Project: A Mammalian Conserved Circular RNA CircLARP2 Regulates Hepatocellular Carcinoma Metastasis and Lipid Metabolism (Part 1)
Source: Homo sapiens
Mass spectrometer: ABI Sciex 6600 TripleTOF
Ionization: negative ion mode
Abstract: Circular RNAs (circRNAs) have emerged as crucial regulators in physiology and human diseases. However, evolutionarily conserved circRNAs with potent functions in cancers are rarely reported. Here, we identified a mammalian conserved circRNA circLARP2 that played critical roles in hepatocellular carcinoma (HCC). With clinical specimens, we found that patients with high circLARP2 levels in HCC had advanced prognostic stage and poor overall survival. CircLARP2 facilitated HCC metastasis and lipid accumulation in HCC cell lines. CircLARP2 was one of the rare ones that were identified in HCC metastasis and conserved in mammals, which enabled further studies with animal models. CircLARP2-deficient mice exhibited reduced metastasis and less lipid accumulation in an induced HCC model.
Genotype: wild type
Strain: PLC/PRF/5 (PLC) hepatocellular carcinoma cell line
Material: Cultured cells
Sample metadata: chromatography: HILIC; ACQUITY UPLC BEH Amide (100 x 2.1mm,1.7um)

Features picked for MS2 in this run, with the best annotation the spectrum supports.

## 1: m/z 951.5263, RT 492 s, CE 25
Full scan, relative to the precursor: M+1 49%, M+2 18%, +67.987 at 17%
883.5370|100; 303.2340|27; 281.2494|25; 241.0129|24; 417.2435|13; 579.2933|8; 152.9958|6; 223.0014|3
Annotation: [M-H+HCOONa]- of PI 38:5, C47H81O13P. Another ion of the same compound would help confirm this.
Fragment ions: 579.2933 C25H49NaO11P-; 303.2340 C20H31O2-; 281.2494 C18H33O2-

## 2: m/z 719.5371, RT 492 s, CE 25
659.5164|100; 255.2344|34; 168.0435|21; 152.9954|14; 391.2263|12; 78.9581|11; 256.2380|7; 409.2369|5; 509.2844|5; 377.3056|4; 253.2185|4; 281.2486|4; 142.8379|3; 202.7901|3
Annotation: [M+HCOO]- of SM 32:1;O2, C37H75N2O6P (rule-based lipid annotation).
Fragment ions: 659.5164 C36H72N2O6P- (loss of C2H4O2); 409.2369 C19H38O7P-; 255.2344 C16H31O2-; 168.0435 C4H11NO4P-

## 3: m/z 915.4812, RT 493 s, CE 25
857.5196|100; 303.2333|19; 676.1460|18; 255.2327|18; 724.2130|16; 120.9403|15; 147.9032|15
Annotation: Unknown.

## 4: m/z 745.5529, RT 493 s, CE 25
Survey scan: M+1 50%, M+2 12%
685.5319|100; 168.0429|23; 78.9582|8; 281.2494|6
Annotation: Level 3: SM 34:2;O2 | C39H77N2O6P | [M+HCOO]-. Only the total of carbons and double bonds is known.
Fragment ions: 685.5319 C38H74N2O6P- (loss of C2H4O2); 281.2494 C18H33O2-; 168.0429 C4H11NO4P-

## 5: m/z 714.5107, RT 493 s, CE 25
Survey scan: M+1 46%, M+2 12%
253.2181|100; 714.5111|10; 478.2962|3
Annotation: C39H73NO8P-; most likely C39H74NO8P as [M-H]-. No structure assigned.
Fragment ions: 714.5111 C39H73NO8P- (precursor); 253.2181 C16H29O2-
Candidates for C39H74NO8P [M-H]-, with the chance of each: CCCCCCC=CCCCCCCCC(=O)OCC(COP(=O)(O)OCCN(C)C)OC(=O)CCCCCCCC=CCCCCCC: 0.22; something else: 0.78

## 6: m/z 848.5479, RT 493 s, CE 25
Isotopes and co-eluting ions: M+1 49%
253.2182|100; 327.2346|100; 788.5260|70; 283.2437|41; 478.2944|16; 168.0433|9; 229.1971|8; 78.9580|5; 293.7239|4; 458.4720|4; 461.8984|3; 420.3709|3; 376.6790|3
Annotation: phosphatidylcholine; PC 16:1_22:6; C46H78NO8P; [M+HCOO]-. Double-bond positions are not determined.
Fragment ions: 788.5260 C45H75NO8P- (loss of C2H4O2); 478.2944 C23H45NO7P-; 327.2346 C22H31O2-; 283.2437 C21H31-; 253.2182 C16H29O2-; 229.1971 C17H25-; 168.0433 C4H11NO4P-

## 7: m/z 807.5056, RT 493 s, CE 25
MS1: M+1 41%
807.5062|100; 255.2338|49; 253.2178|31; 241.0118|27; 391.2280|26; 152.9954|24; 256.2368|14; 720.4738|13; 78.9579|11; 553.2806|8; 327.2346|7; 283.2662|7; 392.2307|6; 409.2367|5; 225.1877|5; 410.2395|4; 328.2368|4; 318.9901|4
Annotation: Level 3: PI 16:0_16:1 | C41H77O13P | [M-H]-. Double-bond positions are not determined.
Fragment ions: 807.5062 C41H76O13P- (precursor); 553.2806 C25H46O11P-; 409.2367 C19H38O7P-; 327.2346 C22H31O2-; 255.2338 C16H31O2-; 253.2178 C16H29O2-; 241.0118 C6H10O8P-; 225.1877 C14H25O2-; 152.9954 C3H6O5P-

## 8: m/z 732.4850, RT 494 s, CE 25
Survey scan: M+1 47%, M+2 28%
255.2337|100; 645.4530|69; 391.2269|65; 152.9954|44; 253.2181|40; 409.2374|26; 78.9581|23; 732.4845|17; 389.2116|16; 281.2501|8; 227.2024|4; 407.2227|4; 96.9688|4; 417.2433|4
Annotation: Level 3: PS 16:0_16:1 | C38H72NO10P | [M-H]-. Double-bond positions are not determined.
Fragment ions: 732.4845 C38H71NO10P- (precursor); 645.4530 C35H66O8P- (loss of C3H5NO2); 409.2374 C19H38O7P-; 391.2269 C19H36O6P-; 389.2116 C19H34O6P-; 281.2501 C18H33O2-; 255.2337 C16H31O2-; 253.2181 C16H29O2-; 152.9954 C3H6O5P-

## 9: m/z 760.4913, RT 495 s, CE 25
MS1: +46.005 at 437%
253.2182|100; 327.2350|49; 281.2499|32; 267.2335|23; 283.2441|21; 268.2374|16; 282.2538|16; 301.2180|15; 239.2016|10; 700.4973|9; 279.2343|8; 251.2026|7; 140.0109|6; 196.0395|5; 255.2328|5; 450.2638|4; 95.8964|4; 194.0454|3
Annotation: C43H71NO8P-; most likely C43H72NO8P as [M-H]-. No structure assigned. Class: Glycerophospholipids.
Fragment ions: 450.2638 C21H41NO7P-; 327.2350 C22H31O2-; 301.2180 C20H29O2-; 283.2441 C21H31-; 281.2499 C18H33O2-; 279.2343 C18H31O2-; 267.2335 C17H31O2-; 255.2328 C16H31O2-; 253.2182 C16H29O2-; 251.2026 C16H27O2-; 239.2016 C15H27O2-; 196.0395 C5H11NO5P-

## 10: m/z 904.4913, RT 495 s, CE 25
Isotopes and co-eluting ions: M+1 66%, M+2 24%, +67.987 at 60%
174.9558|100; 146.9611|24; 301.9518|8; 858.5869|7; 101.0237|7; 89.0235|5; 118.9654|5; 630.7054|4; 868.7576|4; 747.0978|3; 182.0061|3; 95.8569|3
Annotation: No annotation.

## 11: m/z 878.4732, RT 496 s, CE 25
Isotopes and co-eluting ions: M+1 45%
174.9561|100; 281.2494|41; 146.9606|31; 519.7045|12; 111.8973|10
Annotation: Unassigned.

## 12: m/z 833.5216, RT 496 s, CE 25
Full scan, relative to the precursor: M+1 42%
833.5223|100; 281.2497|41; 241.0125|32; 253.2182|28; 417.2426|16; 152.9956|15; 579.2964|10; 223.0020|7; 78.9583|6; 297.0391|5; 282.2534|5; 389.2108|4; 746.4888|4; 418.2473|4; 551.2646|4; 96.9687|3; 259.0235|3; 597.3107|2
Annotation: phosphatidylinositol; PI 16:1_18:1; C43H79O13P; [M-H]-.
Fragment ions: 833.5223 C43H78O13P- (precursor); 579.2964 C27H48O11P-; 551.2646 C25H44O11P-; 417.2426 C21H38O6P-; 389.2108 C19H34O6P-; 297.0391 C9H14O9P-; 281.2497 C18H33O2-; 259.0235 C6H12O9P-; 253.2182 C16H29O2-; 241.0125 C6H10O8P-; 223.0020 C6H8O7P-; 152.9956 C3H6O5P-

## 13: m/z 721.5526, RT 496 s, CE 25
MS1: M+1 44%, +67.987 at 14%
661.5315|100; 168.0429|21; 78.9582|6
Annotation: [M+HCOO]- of SM 32:0;O2, C37H77N2O6P (rule-based lipid annotation). Only the total of carbons and double bonds is known.
Fragment ions: 661.5315 C36H74N2O6P- (loss of C2H4O2); 168.0429 C4H11NO4P-

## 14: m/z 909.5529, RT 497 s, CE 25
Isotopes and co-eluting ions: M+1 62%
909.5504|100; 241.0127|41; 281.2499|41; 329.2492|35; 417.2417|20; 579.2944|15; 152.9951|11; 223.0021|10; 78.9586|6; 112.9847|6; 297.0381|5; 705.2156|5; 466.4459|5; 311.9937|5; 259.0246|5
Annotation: phosphatidylinositol; PI 18:1_22:5; C49H83O13P; [M-H]-. Double-bond positions are not determined.
Fragment ions: 909.5504 C49H82O13P- (precursor); 579.2944 C27H48O11P-; 417.2417 C21H38O6P-; 329.2492 C22H33O2-; 297.0381 C9H14O9P-; 281.2499 C18H33O2-; 241.0127 C6H10O8P-; 223.0021 C6H8O7P-; 78.9586 O3P-

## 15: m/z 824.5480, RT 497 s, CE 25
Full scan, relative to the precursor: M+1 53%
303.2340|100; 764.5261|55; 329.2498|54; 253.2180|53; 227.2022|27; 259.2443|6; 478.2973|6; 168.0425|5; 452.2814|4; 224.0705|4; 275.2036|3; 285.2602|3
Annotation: Level 3: PC 36:5 | C44H78NO8P | [M+HCOO]-. Only the total of carbons and double bonds is known.
Fragment ions: 764.5261 C43H75NO8P- (loss of C2H4O2); 329.2498 C22H33O2-; 303.2340 C20H31O2-; 259.2443 C19H31-; 253.2180 C16H29O2-; 227.2022 C14H27O2-

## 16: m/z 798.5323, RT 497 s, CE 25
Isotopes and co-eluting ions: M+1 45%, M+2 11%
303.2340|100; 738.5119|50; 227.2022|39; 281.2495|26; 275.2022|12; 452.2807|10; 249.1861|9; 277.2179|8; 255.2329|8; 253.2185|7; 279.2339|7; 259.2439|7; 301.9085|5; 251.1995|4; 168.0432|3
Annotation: [M+HCOO]- of PC 14:0_20:4, C42H76NO8P (rule-based lipid annotation). Double-bond positions are not determined.
Fragment ions: 738.5119 C41H73NO8P- (loss of C2H4O2); 452.2807 C21H43NO7P-; 303.2340 C20H31O2-; 281.2495 C18H33O2-; 279.2339 C18H31O2-; 277.2179 C18H29O2-; 275.2022 C18H27O2-; 259.2439 C19H31-; 255.2329 C16H31O2-; 253.2185 C16H29O2-; 249.1861 C16H25O2-; 227.2022 C14H27O2-

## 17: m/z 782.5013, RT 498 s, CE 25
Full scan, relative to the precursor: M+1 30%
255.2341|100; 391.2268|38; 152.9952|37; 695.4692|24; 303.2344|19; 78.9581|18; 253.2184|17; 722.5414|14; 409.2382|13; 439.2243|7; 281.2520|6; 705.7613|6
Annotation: [M-H]- of PS 16:0_20:4, C42H74NO10P (rule-based lipid annotation). Chain lengths come from the fragments; sn-positions and double-bond positions are open.
Fragment ions: 695.4692 C39H68O8P- (loss of C3H5NO2); 409.2382 C19H38O7P-; 391.2268 C19H36O6P-; 303.2344 C20H31O2-; 255.2341 C16H31O2-; 253.2184 C16H29O2-

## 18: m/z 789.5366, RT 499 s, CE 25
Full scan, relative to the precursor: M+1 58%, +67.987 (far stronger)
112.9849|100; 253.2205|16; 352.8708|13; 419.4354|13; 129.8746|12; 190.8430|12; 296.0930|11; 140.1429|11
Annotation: Unassigned.

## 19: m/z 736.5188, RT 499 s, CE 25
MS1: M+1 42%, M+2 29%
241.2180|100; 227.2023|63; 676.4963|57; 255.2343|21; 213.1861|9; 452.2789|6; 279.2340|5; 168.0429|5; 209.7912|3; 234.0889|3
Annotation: Lipid: PC 14:0_15:0 (C37H74NO8P, [M+HCOO]-). Branching and the place of the chain on the backbone are not determined.
Fragment ions: 676.4963 C36H71NO8P- (loss of C2H4O2); 452.2789 C21H43NO7P-; 279.2340 C18H31O2-; 255.2343 C16H31O2-; 241.2180 C15H29O2-; 227.2023 C14H27O2-; 213.1861 C13H25O2-; 168.0429 C4H11NO4P-

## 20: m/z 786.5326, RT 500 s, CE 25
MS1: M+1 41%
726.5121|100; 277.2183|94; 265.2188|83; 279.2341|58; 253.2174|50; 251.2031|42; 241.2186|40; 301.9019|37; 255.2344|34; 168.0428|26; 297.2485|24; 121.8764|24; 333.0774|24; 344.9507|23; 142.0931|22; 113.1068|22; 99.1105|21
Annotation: Level 3: PC 33:3 | C41H76NO8P | [M+HCOO]-.
Fragment ions: 726.5121 C40H73NO8P- (loss of C2H4O2); 279.2341 C18H31O2-; 277.2183 C18H29O2-; 265.2188 C17H29O2-; 255.2344 C16H31O2-; 253.2174 C16H29O2-; 251.2031 C16H27O2-; 241.2186 C15H29O2-; 168.0428 C4H11NO4P-

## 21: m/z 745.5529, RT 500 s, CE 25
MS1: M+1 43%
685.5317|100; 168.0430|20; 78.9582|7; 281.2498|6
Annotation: [M+HCOO]- of SM 34:2;O2, C39H77N2O6P (rule-based lipid annotation). Sum composition; the individual chains are not resolved.
Fragment ions: 685.5317 C38H74N2O6P- (loss of C2H4O2); 281.2498 C18H33O2-; 168.0430 C4H11NO4P-

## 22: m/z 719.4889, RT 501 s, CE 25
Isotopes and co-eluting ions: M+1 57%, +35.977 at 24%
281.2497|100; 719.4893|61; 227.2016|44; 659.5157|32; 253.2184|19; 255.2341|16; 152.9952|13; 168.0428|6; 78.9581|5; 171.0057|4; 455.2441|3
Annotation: phosphatidylglycerol (or its isomer BMP); PG 32:1; C38H73O10P; [M-H]-.
Fragment ions: 719.4893 C38H72O10P- (precursor); 281.2497 C18H33O2-; 255.2341 C16H31O2-; 253.2184 C16H29O2-; 227.2016 C14H27O2-

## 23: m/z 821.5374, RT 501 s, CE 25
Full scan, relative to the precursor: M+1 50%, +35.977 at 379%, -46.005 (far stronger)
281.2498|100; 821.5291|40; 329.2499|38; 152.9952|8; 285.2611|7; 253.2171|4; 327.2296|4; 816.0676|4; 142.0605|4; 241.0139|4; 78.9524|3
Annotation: phosphatidylglycerol (or its isomer BMP); PG 18:1_22:5; C46H79O10P; [M-H]-.
Fragment ions: 821.5291 C46H78O10P- (precursor); 329.2499 C22H33O2-; 281.2498 C18H33O2-; 253.2171 C16H29O2-

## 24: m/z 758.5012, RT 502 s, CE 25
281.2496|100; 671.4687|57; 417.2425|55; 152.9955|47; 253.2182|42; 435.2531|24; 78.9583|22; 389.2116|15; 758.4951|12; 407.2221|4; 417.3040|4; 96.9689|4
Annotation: phosphatidylserine; PS 16:1_18:1; C40H74NO10P; [M-H]-.
Fragment ions: 758.4951 C40H73NO10P- (precursor); 671.4687 C37H68O8P- (loss of C3H5NO2); 435.2531 C21H40O7P-; 417.2425 C21H38O6P-; 389.2116 C19H34O6P-; 281.2496 C18H33O2-; 253.2182 C16H29O2-; 152.9955 C3H6O5P-

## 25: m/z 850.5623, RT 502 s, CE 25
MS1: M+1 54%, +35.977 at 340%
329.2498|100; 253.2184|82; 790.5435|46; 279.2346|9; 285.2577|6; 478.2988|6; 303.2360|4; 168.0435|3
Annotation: Lipid: PC 16:1_22:5 (C46H80NO8P, [M+HCOO]-). Double-bond positions are not determined.
Fragment ions: 790.5435 C45H77NO8P- (loss of C2H4O2); 329.2498 C22H33O2-; 279.2346 C18H31O2-; 253.2184 C16H29O2-

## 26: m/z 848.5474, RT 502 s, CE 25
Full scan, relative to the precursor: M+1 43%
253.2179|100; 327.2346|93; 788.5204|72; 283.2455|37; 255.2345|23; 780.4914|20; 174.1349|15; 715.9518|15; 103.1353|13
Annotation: C47H79NO10P-; most likely C46H78NO8P as [M+HCOO]-. No structure assigned. Class: Glycerophospholipids.
Fragment ions: 327.2346 C22H31O2-; 255.2345 C16H31O2-; 253.2179 C16H29O2-

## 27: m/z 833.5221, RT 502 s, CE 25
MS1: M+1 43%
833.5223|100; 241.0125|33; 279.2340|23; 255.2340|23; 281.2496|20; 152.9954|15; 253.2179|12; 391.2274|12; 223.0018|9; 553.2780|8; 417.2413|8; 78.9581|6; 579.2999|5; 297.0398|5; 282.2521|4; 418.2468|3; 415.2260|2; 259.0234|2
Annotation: Lipid: PI 34:2 (C43H79O13P, [M-H]-). Only the total of carbons and double bonds is known.
Fragment ions: 833.5223 C43H78O13P- (precursor); 417.2413 C21H38O6P-; 415.2260 C21H36O6P-; 391.2274 C19H36O6P-; 297.0398 C9H14O9P-; 281.2496 C18H33O2-; 279.2340 C18H31O2-; 259.0234 C6H12O9P-; 255.2340 C16H31O2-; 253.2179 C16H29O2-; 241.0125 C6H10O8P-; 223.0018 C6H8O7P-; 152.9954 C3H6O5P-

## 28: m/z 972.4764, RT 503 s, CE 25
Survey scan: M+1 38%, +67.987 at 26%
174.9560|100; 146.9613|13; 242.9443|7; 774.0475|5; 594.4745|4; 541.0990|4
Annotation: Unknown.

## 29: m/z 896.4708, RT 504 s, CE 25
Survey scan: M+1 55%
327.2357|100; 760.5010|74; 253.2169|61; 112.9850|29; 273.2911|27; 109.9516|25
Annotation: Unknown.
